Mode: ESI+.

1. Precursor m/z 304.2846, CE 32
304.2860   100 "C17H38NO3+ (precursor)"
286.2741   2 "C17H36NO2+ (loss of H2O)"
256.2635   25 "C16H34NO+ (loss of CH4O2)"
220.8840   2
218.8679   2
212.2377   3 "C14H30N+ (loss of C3H8O3)"
202.8723   1
122.0813   5 "C4H12NO3+ (loss of C13H26)"
118.0862   3 "C5H12NO2+ (loss of C12H26O)"
91.0543   6 "C7H7+"
88.0758   6 "C4H10NO+"
86.0598   1
76.0653   1
74.0601   3 "C3H8NO+"
71.0856   1 "C5H11+"
58.0655   3 "C3H8N+"
57.0699   2 "C4H9+"
56.0499   2 "C3H6N+"
Which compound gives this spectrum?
Composition C17H38NO3+; not identified further. Likely class: Organonitrogen compounds. (p = 0.98). Elutes at 773 s.

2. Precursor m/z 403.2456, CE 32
403.2460   100 "C22H36NaO5+ (precursor)"
390.1583   1
389.1573   2
385.2360   9 "C22H34NaO4+ (loss of H2O)"
371.1397   1
367.2323   1
341.2094   1 "C20H30NaO3+ (loss of C2H6O2)"
338.2214   1
285.8572   1
226.9233   1
70.9389   1
Which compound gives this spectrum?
C22H36NaO5+; most likely C22H36O5 as [M+Na]+. No structure assigned. (p = 0.96). Elutes at 787 s.
Structure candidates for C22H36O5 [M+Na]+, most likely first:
30% Limaprost, CCCCC(C)CC(O)C=CC1C(O)CC(=O)C1CCCCC=CC(=O)O
15% 16,16-dimethyl Prostaglandin E2, CCCCC(C)(C)C(O)C=CC1C(O)CC(=O)C1CC=CCCCC(=O)O
10% 1a,1b-dihomo-PGE2 (LMFA03010155), CCCCCC(O)C=CC1C(O)CC(=O)C1CC=CCCCCCC(=O)O
3% CCCCCC(O)C=CC1C(O)CC(O)C1CC=CCC1CC1(C)C(=O)O
42% other

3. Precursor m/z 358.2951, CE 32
358.2956   85 "C20H40NO4+ (precursor)"
340.1992   8
329.8931   5
299.2245   15
85.0286   100 "C4H5O2+"
60.0811   7 "C3H10N+"
Best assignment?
Composition C20H40NO4+; not identified further. (p = 1.00). Elutes at 781 s.

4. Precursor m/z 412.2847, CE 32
412.2848   100 "C26H38NO3+ (precursor)"
337.2525   69 "C24H33O+ (loss of C2H5NO2)"
319.2421   33 "C24H31+ (loss of C2H7NO3)"
241.2020   7
227.1806   9 "C17H23+ (loss of C9H15NO3)"
227.1415   14
225.1646   8 "C17H21+ (loss of C9H17NO3)"
213.1642   16 "C16H21+ (loss of C10H17NO3)"
211.1487   7 "C16H19+"
209.1328   21 "C16H17+"
199.1481   13 "C15H19+"
185.1319   8 "C14H17+"
159.1170   10 "C12H15+"
158.0813   20 "C7H12NO3+"
157.1012   7 "C12H13+"
145.1015   7 "C11H13+"
107.0855   8 "C8H11+"
76.0393   23 "C2H6NO2+"
Annotation?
Composition C26H38NO3+; not identified further. Likely class: Steroids and steroid derivatives. Possibly formed in the source. (p = 0.99). Elutes at 802 s.

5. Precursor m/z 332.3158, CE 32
332.3153   100 "C19H42NO3+ (precursor)"
315.1899   1
314.3045   2 "C19H40NO2+ (loss of H2O)"
296.2753   1
270.2791   32 "C17H36NO+ (loss of C2H6O2)"
226.2560   1
218.8697   1
149.0601   1
144.1037   1
102.0913   5 "C5H12NO+"
98.9839   1
88.0758   8 "C4H10NO+"
83.0835   1
83.0735   1
71.0855   1 "C5H11+"
70.0650   3 "C4H8N+"
67.0550   1
57.0700   1
Best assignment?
C19H42NO3+; most likely C19H41NO3 as [M+H]+. No structure assigned. (p = 0.90). Elutes at 764 s.
Structure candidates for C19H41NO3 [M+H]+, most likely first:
20% CCCCCCCCCCCCCN(CCO)CCOCCO (in silico)
80% other

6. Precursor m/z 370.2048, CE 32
370.2034   49 "C19H32NO4S+ (precursor)"
324.2006   16 "C18H30NO2S+ (loss of CH2O2)"
310.1855   19
189.1640   87 "C14H21+ (loss of C5H11NO4S)"
147.1165   27 "C11H15+"
147.0813   13 "C10H11O+"
133.1013   48 "C10H13+"
132.0112   17 "C4H6NO2S+"
123.1169   28 "C9H15+"
122.0271   100 "C3H8NO2S+"
119.0855   56 "C9H11+"
105.0699   45 "C8H9+"
95.0856   17 "C7H11+"
93.0704   14 "C7H9+"
91.0546   33 "C7H7+"
81.0699   25 "C6H9+"
79.0543   18 "C6H7+"
67.0544   19 "C5H7+"
Identity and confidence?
C19H32NO4S+; most likely C19H31NO4S as [M+H]+. No structure assigned. (p = 0.92). Elutes at 804 s.
Structure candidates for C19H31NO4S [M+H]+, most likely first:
14% CCCCCCCC=CC=CC=CC(CC(=O)O)SCC(N)C(=O)O (in silico)
86% other

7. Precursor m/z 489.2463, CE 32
489.2468   64 "C25H38NaO8+ (precursor)"
479.8194   7
313.2129   49 "C19H30NaO2+ (loss of C6H8O6)"
199.0211   100 "C6H8NaO6+"
162.9995   11 "C6H4NaO4+"
101.9257   6
Identity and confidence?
Composition C25H38NaO8+; not identified further. (p = 1.00). Elutes at 764 s.
Structure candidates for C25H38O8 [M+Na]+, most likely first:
16% Androsterone glucuronide, CC12CCC3C(CCC4CC(OC5OC(C(=O)O)C(O)C(O)C5O)CCC43C)C1CCC2=O
84% other

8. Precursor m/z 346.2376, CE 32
346.2372   100 "C21H32NO3+ (precursor)"
307.7945   8
297.9547   9
283.8527   7
279.9458   7
222.1866   20
210.1863   13 "C13H24NO+ (loss of C8H8O2)"
188.9210   8
137.0599   54 "C8H9O2+"
112.0753   14 "C6H10NO+"
99.0848   7
86.0966   63 "C5H12N+"
69.0698   8 "C5H9+"
Identity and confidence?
Composition C21H32NO3+; not identified further. (p = 0.97). Elutes at 766 s.

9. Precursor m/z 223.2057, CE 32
223.2059   100 "C15H27O+ (precursor)"
207.0323   6
191.1797   16 "C14H23+ (loss of CH4O)"
181.1588   8 "C12H21O+ (loss of C3H6)"
167.1429   16 "C11H19O+ (loss of C4H8)"
149.1326   5 "C11H17+ (loss of C4H10O)"
139.1118   14 "C9H15O+ (loss of C6H12)"
135.1169   59 "C10H15+ (loss of C5H12O)"
125.0965   4 "C8H13O+ (loss of C7H14)"
121.1012   16 "C9H13+ (loss of C6H14O)"
115.1120   7 "C7H15O+ (loss of C8H12)"
109.1012   4 "C8H13+ (loss of C7H14O)"
107.0857   11 "C8H11+ (loss of C7H16O)"
93.0698   4 "C7H9+ (loss of C8H18O)"
83.0857   5 "C6H11+ (loss of C9H16O)"
73.0648   27 "C4H9O+ (loss of C11H18)"
59.0494   8 "C3H7O+ (loss of C12H20)"
57.0702   7 "C4H9+ (loss of C11H18O)"
Which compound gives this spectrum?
Composition C15H27O+; not identified further. (p = 1.00). Elutes at 804 s.

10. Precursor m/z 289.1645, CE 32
271.2838   10
207.0872   5 "C8H15O6+ (loss of C6H10)"
145.0857   3
107.0897   6
106.0865   26
102.0909   3
101.0962   25 "C6H13O+ (loss of C8H12O5)"
89.0785   3
88.0757   16
85.1011   2
84.9593   3
83.0856   100 "C6H11+"
71.0853   5 "C5H11+"
71.0683   2
70.0650   7
57.0700   6 "C4H9+"
55.0546   41 "C4H7+"
Which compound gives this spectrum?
Composition C14H25O6+; not identified further. Likely class: Organic carbonic acids and derivatives. (p = 0.99). Elutes at 773 s.
Structure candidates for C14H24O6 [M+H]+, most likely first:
46% 1,3,10,12-tetraoxacyclooctadecane-2,11-dione, O=C1OCCCCCCOC(=O)OCCCCCCO1
54% other

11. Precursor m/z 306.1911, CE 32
291.9409   6
289.1629   30
258.2703   8
257.2675   14
246.9010   6
221.8842   17
220.8807   11
219.8690   19
207.0871   18 "C8H15O6+ (loss of C6H13N)"
203.8744   11
202.8696   9
163.0967   6 "C7H15O4+ (loss of C7H13NO2)"
101.0965   32 "C6H13O+"
91.0547   6 "C7H7+"
88.0754   6
84.9598   8
83.0857   100 "C6H11+"
55.0541   27 "C4H7+"
Which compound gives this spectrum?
C14H28NO6+; most likely C14H24O6 as [M+NH4]+. No structure assigned. (p = 0.99). Elutes at 773 s.
Structure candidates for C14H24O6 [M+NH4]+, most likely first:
49% 1,3,10,12-tetraoxacyclooctadecane-2,11-dione, O=C1OCCCCCCOC(=O)OCCCCCCO1
7% 6,14-dimethyl-1,3,9,11-tetraoxacyclohexadecane-2,10-dione, CC1CCOC(=O)OCCC(C)CCOC(=O)OCC1
44% other

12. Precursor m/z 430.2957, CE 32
430.2953   100 "C26H40NO4+ (precursor)"
384.2918   4
303.2191   4 "C19H29NO2+•"
299.9779   2
260.1642   3 "C16H22NO2+ (loss of C10H18O2)"
258.2213   3 "C18H28N+ (loss of C8H12O4)"
247.1550   13
246.1504   4
219.1219   2
201.1519   16 "C14H19N+•"
189.1522   3 "C13H19N+•"
95.8833   1
80.9482   2
71.0534   1
What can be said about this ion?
Composition C26H40NO4+; not identified further. (p = 0.95). Elutes at 770 s.

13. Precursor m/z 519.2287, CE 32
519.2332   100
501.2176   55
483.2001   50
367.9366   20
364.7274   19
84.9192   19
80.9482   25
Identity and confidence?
Not annotated. Elutes at 805 s.

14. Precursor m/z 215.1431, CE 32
215.1436   97 "C15H19O+ (precursor)"
173.0966   5 "C12H13O+ (loss of C3H6)"
159.1037   2
159.0806   100 "C11H11O+ (loss of C4H8)"
145.0648   12 "C10H9O+ (loss of C5H10)"
144.0572   3
131.0855   6 "C10H11+ (loss of C5H8O)"
117.0705   4
What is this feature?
Composition C15H19O+; not identified further. Possibly formed in the source. (p = 1.00). Elutes at 776 s.

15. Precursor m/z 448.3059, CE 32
430.2975   17
412.2843   100 "C26H38NO3+ (loss of 2 H2O)"
337.2527   57 "C24H33O+ (loss of C2H9NO4)"
319.2417   27 "C24H31+ (loss of C2H11NO5)"
227.1815   5
227.1375   11
213.1643   15 "C16H21+"
211.1496   7
209.1336   14 "C16H17+"
199.1490   10 "C15H19+"
159.1168   9 "C12H15+"
158.0813   16 "C7H12NO3+ from *C(C)CCC(=O)NCC(=O)O"
157.1020   5 "C12H13+"
147.1172   5 "C11H15+"
145.1013   6 "C11H13+"
119.0864   6 "C9H11+"
95.0854   5 "C7H11+"
76.0394   13 "C2H6NO2+"
What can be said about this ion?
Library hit: glycocholic acid; C26H43NO6; [M+H-H2O]+; O=C(O)CNC(=O)CCC(C)C1CCC2C3C(O)CC4CC(O)CCC4(C)C3CC(O)C12C. Elutes at 803 s.

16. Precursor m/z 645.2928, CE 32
581.2396   100 "C33H33N4O6+ (loss of C2H8O2)"
494.2301   56 "C27H32N3O6+ (loss of C8H9NO2)"
462.1996   88 "C23H30N2O8+•"
344.1709   33 "C16H26NO7+"
342.9594   21
297.1204   58 "C12H17N4O5+"
295.1068   78
253.0943   35
168.0674   25
Best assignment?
C35H41N4O8+; most likely C35H40N4O8 as [M+H]+. No structure assigned. (p = 0.94). Elutes at 781 s.
Structure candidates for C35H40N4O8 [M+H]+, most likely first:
6% C=CC1=C(C)C(CC2=NC(=C3c4[nH]c(Cc5[nH]c(C=O)c(C)c5CCO)c(C)c4C(=O)C3C(=O)OC)C(CCC(=O)O)C2C)NC1=O
4% C=CC1=C(C)C(=C(OC)c2[nH]c(C(OC)c3[nH]c(C=C4NC(=O)C(C)=C4C=C)c(C)c3CCC(=O)O)c(CCC(=O)O)c2C)NC1=O
90% other

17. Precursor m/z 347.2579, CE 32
347.2567   48 "C22H35O3+ (precursor)"
329.2481   100 "C22H33O2+ (loss of H2O)"
311.2398   15
303.2317   28
233.0703   8
171.1172   9 "C13H15+ (loss of C9H20O3)"
157.1022   8 "C12H13+ (loss of C10H22O3)"
145.1014   18 "C11H13+"
133.1015   7 "C10H13+"
131.0855   22 "C10H11+"
129.0699   9 "C10H9+"
119.0853   14 "C9H11+"
117.0702   9 "C9H9+"
105.0704   13 "C8H9+"
93.0702   7 "C7H9+"
81.0701   10 "C6H9+"
79.0541   8 "C6H7+"
69.0701   11
Best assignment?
Level 3: related to the [M+H]+ ion of pregnenolone, CC(=O)C1CCC2C3CC=C4CC(O)CCC4(C)C3CCC12C, with +CH2O (+30.0106 Da). Likely C22H34O3, observed as [M+H]+. The formula is firmer than the structure. Elutes at 799 s.

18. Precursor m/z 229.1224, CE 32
229.1234   64 "C15H17O2+ (precursor)"
214.9657   11
211.1114   18 "C15H15O+ (loss of H2O)"
199.1116   8 "C14H15O+ (loss of CH2O)"
196.9573   14
186.9328   8
183.1168   26 "C14H15+ (loss of CH2O2)"
182.9386   16
169.9245   8
169.1012   100 "C13H13+ (loss of C2H4O2)"
168.9244   9
167.0853   8 "C13H11+ (loss of C2H6O2)"
166.9456   7
155.0860   18 "C12H11+ (loss of C3H6O2)"
154.0768   7
152.9308   7
145.0652   13 "C10H9O+ (loss of C5H8O)"
143.0854   31 "C11H11+ (loss of C4H6O2)"
What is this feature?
Composition C15H17O2+; not identified further. (p = 0.99). Elutes at 776 s.

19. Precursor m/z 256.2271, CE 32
256.2266   25 "C15H30NO2+ (precursor)"
221.1894   54 "C15H25O+ (loss of H2O + NH3)"
203.1795   79 "C15H23+ (loss of 2 H2O + NH3)"
196.9573   59
196.9200   44
186.9347   29
168.9259   28
147.1165   28
123.1170   30 "C9H15+ (loss of C6H15NO2)"
121.1011   43 "C9H13+ (loss of C6H17NO2)"
111.1171   35 "C8H15+ (loss of C7H15NO2)"
109.1013   56 "C8H13+ (loss of C7H17NO2)"
97.1014   72 "C7H13+ (loss of C8H17NO2)"
95.0856   100 "C7H11+ (loss of C8H19NO2)"
83.0857   55 "C6H11+ (loss of C9H19NO2)"
81.0699   61 "C6H9+ (loss of C9H21NO2)"
69.0701   61 "C5H9+ (loss of C10H21NO2)"
67.0543   33 "C5H7+ (loss of C10H23NO2)"
Annotation?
Composition C15H30NO2+; not identified further. (p = 0.99). Elutes at 798 s.

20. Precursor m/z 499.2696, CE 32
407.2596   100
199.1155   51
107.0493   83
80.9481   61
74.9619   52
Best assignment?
Unassigned. Elutes at 772 s.

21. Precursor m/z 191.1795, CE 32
191.1798   39 "C14H23+ (precursor)"
149.1327   9 "C11H17+ (loss of C3H6)"
145.9668   6
135.1169   100 "C10H15+ (loss of C4H8)"
127.9561   5
126.9261   2
121.1013   20 "C9H13+ (loss of C5H10)"
119.0859   6 "C9H11+ (loss of C5H12)"
109.1012   3
107.0857   10 "C8H11+ (loss of C6H12)"
93.0701   4 "C7H9+ (loss of C7H14)"
83.0856   9 "C6H11+ (loss of C8H12)"
69.0700   3
57.0701   3
55.0545   2
Annotation?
Composition C14H23+; not identified further. (p = 1.00). Elutes at 804 s.

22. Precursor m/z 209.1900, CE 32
209.1902   100 "C14H25O+ (precursor)"
191.1800   4 "C14H23+ (loss of H2O)"
167.1439   4 "C11H19O+ (loss of C3H6)"
153.1275   17 "C10H17O+ (loss of C4H8)"
151.1484   3 "C11H19+ (loss of C3H6O)"
139.1120   3 "C9H15O+ (loss of C5H10)"
135.1169   12 "C10H15+ (loss of C4H10O)"
125.0963   15 "C8H13O+ (loss of C6H12)"
121.1015   5 "C9H13+ (loss of C5H12O)"
111.0806   4 "C7H11O+ (loss of C7H14)"
109.1014   7 "C8H13+ (loss of C6H12O)"
107.0857   7 "C8H11+ (loss of C6H14O)"
97.0649   3 "C6H9O+ (loss of C8H16)"
95.0856   13 "C7H11+ (loss of C7H14O)"
85.1013   6 "C6H13+ (loss of C8H12O)"
84.9599   4
83.0855   6 "C6H11+ (loss of C8H14O)"
57.0701   4 "C4H9+ (loss of C10H16O)"
What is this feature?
Composition C14H25O+; not identified further. (p = 1.00). Elutes at 804 s.

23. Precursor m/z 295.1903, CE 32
295.1865   34
239.1279   24 "C13H19O4+ (loss of C4H8)"
221.1173   100 "C13H17O3+ (loss of C4H10O)"
203.1068   11
195.1745   6 "C13H23O+ (loss of C4H4O3)"
193.1227   25 "C12H17O2+ (loss of C5H10O2)"
179.1065   8 "C11H15O2+ (loss of C6H12O2)"
175.1121   27 "C12H15O+ (loss of C5H12O3)"
165.0550   9 "C9H9O3+ (loss of C8H18O)"
161.0966   9 "C11H13O+ (loss of C6H14O3)"
139.1120   21 "C9H15O+ (loss of C8H12O3)"
137.0604   6 "C8H9O2+ (loss of C9H18O2)"
133.1016   9 "C10H13+ (loss of C7H14O4)"
121.1012   5 "C9H13+ (loss of C8H14O4)"
101.0235   32 "C4H5O3+ (loss of C13H22O)"
85.0285   52 "C4H5O2+"
83.0856   9 "C6H11+"
57.0702   19 "C4H9+"
Which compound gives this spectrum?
C17H27O4+; most likely C17H26O4 as [M+H]+. No structure assigned. (p = 0.88). Elutes at 765 s.

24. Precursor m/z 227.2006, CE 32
212.9451   13
203.9390   8
195.1010   6
191.1785   5
186.9343   5
185.9287   6
168.9247   8
151.1483   7 "C11H19+ (loss of C3H8O2)"
149.1324   5 "C11H17+ (loss of C3H10O2)"
141.0910   100 "C8H13O2+ (loss of C6H14)"
127.1244   5
109.1011   5 "C8H13+ (loss of C6H14O2)"
95.0852   5 "C7H11+ (loss of C7H16O2)"
87.0441   22 "C4H7O2+ (loss of C10H20)"
84.9597   16
84.0810   9
69.0336   22 "C4H5O+ (loss of C10H22O)"
55.0546   33 "C4H7+ (loss of C10H20O2)"
Best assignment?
C14H27O2+; most likely C14H26O2 as [M+H]+. No structure assigned. (p = 0.95). Elutes at 765 s.

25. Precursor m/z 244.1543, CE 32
215.9405   5
203.8818   4
200.0128   9
185.9114   5
182.0042   5
181.9175   10
141.0911   100 "C8H13O2+ (loss of C4H9NO2)"
141.0657   4
130.9442   7
87.0440   9 "C4H7O2+ (loss of C8H15NO2)"
85.1009   8 "C6H13+ (loss of C6H9NO4)"
84.9589   4
71.0856   15 "C5H11+ (loss of C7H11NO4)"
69.0334   9 "C4H5O+ (loss of C8H17NO3)"
62.0603   27
61.0625   5
57.0701   22 "C4H9+ (loss of C8H13NO4)"
55.0545   14 "C4H7+ (loss of C8H15NO4)"
Identity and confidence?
Composition C12H22NO4+; not identified further. (p = 0.95). Elutes at 765 s.

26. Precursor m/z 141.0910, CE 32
141.0920   20 "C8H13O2+ (precursor)"
127.0350   50
113.0189   17
109.0269   8
95.0080   13
87.0446   35 "C4H7O2+ (loss of C4H6)"
69.0338   51 "C4H5O+ (loss of C4H8O)"
55.0546   100 "C4H7+ (loss of C4H6O2)"
Best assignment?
Composition C8H13O2+; not identified further. (p = 1.00). Elutes at 765 s.

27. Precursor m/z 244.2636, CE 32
244.2636   100 "C15H34NO+ (precursor)"
226.2529   4 "C15H32N+ (loss of H2O)"
85.1010   1 "C6H13+ (loss of C9H21NO)"
71.0855   2 "C5H11+ (loss of C10H23NO)"
62.0603   4 "C2H8NO+ (loss of C13H26)"
61.0691   1
61.0612   1
58.0653   1 "C3H8N+ (loss of C12H26O)"
57.0702   3 "C4H9+ (loss of C11H25NO)"
Which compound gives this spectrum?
C15H34NO+; most likely C15H33NO as [M+H]+. No structure assigned. (p = 0.95). Elutes at 771 s.
Structure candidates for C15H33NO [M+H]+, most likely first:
15% 2-(tridecan-2-ylamino)ethanol, CCCCCCCCCCCC(C)NCCO
85% other

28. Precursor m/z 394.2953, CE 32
394.2989   100 "C23H40NO4+ (precursor)"
191.1809   4
157.0501   7
144.1028   6
135.0821   3
121.1022   7 "C9H13+"
107.0848   7 "C8H11+"
95.0858   6 "C7H11+"
93.0696   8 "C7H9+"
85.0284   72 "C4H5O2+"
81.0703   6
79.0546   6 "C6H7+"
67.0542   4
60.0812   10
55.0549   3
Which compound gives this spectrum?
C23H40NO4, [M]+: CAR 16:3 or an isomer (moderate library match). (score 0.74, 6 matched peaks). Elutes at 790 s.

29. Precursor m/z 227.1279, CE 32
212.9454   12
203.9381   6
195.0999   6
185.9286   5
168.9250   7
151.1489   5
149.1330   4 "C11H17+ (loss of CH2O4)"
143.1553   4
141.0912   100 "C8H13O2+ (loss of C4H6O2)"
139.1246   4
134.9597   5
127.1230   7
95.0852   4 "C7H11+ (loss of C5H8O4)"
87.0441   21 "C4H7O2+ (loss of C8H12O2)"
84.9597   17
84.0809   9
69.0337   21 "C4H5O+ (loss of C8H14O3)"
55.0546   31 "C4H7+ (loss of C8H12O4)"
Annotation?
C12H19O4+; most likely C12H18O4 as [M+H]+. No structure assigned. (p = 0.92). Elutes at 765 s.
Structure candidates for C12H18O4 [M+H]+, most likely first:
34% 1,3-Butyleneglycol dimethacrylate, C=C(C)C(=O)OCCC(C)OC(=O)C(=C)C
27% Butane-1,4-diyl bis(2-methylprop-2-enoate), C=C(C)C(=O)OCCCCOC(=O)C(=C)C
6% 4-but-3-enoyloxybutyl but-3-enoate, C=CCC(=O)OCCCCOC(=O)CC=C
5% [3-[(E)-but-2-enoyl]oxy-2-methylpropyl] (E)-but-2-enoate, CC=CC(=O)OCC(C)COC(=O)C=CC
28% other

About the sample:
Organism: Homo sapiens
MS platform: Thermo Q Exactive HF-X Orbitrap
Clinical group: low semen quality
Birth outcome: Live birth
Material: seminal plasma
This injection: seminal quality: LSQ
Project: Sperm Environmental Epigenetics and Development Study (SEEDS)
